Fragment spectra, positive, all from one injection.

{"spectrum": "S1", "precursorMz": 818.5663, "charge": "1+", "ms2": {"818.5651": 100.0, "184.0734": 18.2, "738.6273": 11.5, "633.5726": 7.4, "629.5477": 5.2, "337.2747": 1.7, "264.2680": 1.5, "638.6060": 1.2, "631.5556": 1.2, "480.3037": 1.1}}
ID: The ion is best explained as C47H81NO8P+. It comes off at 368 s.
Peak assignments: 184.0734 C5H15NO4P+ | 264.2680 C18H34N+ | 337.2747 C21H37O3+ | 818.5651 precursor

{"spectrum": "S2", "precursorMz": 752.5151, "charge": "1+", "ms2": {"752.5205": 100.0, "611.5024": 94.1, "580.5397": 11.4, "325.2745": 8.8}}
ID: [M+H]+ of PE 37:5, C42H74NO8P (rule-based lipid annotation). It comes off at 377 s.
Peak assignments: 325.2745 C20H37O3+ | 752.5205 precursor

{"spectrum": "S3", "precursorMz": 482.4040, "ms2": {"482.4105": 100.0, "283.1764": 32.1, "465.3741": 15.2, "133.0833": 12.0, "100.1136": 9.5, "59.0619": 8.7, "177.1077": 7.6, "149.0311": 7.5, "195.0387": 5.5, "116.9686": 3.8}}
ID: No confident match or formula. It comes off at 343 s.

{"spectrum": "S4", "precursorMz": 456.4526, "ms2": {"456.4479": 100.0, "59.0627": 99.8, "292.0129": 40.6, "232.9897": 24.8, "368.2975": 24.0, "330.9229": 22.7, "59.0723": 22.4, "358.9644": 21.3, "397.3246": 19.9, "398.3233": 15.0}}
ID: No annotation. It comes off at 343 s.

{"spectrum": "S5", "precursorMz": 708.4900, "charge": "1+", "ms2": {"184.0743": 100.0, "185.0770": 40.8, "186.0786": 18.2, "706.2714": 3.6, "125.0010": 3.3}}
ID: Level 3: PC O-32:6 | C40H70NO7P | [M+H]+. It comes off at 371 s.
Peak assignments: 184.0743 C5H15NO4P+

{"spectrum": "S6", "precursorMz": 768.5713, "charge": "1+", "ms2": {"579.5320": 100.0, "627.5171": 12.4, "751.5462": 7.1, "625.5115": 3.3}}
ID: Fragments are those of a phosphatidylglycerol (or its isomer BMP). Mass fits PG 34:0, C40H79O10P, as [M+NH4]+. It comes off at 382 s.
Peak assignments: 579.5320 C37H71O4+ | 627.5171 C37H71O7+ | 751.5462 C40H80O10P+ loss of NH3

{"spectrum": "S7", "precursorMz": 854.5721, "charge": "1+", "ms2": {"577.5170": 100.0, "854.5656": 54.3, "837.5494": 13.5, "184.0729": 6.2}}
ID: PI 34:1, C43H81O13P, [M+NH4]+; phosphatidylinositol by its class-specific fragments. Sum composition; the individual chains are not resolved. It comes off at 345 s.
Peak assignments: 577.5170 C37H69O4+ | 837.5494 C43H82O13P+ loss of NH3

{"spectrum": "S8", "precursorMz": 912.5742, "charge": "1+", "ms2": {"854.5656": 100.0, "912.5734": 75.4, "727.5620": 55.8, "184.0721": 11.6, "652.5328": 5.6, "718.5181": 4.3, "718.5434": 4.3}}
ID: Level 3: PS 46:10 | C52H82NO10P | [M+H]+. It comes off at 350 s.
Peak assignments: 854.5656 C50H81NO8P+ loss of C2H2O2 | 912.5734 precursor

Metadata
Organism or sample type: Mus musculus
Study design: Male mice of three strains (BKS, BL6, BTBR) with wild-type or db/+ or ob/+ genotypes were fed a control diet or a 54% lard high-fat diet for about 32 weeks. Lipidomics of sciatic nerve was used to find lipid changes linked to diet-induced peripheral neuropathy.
Treatment: high-fat diet (54% kcal lard)
Genotype: db/+ heterozygote
Material: sciatic nerve
Time: 36 weeks of age
Strain: BL6 (C57BL/6J)
Method: QTOF positive mode
Project: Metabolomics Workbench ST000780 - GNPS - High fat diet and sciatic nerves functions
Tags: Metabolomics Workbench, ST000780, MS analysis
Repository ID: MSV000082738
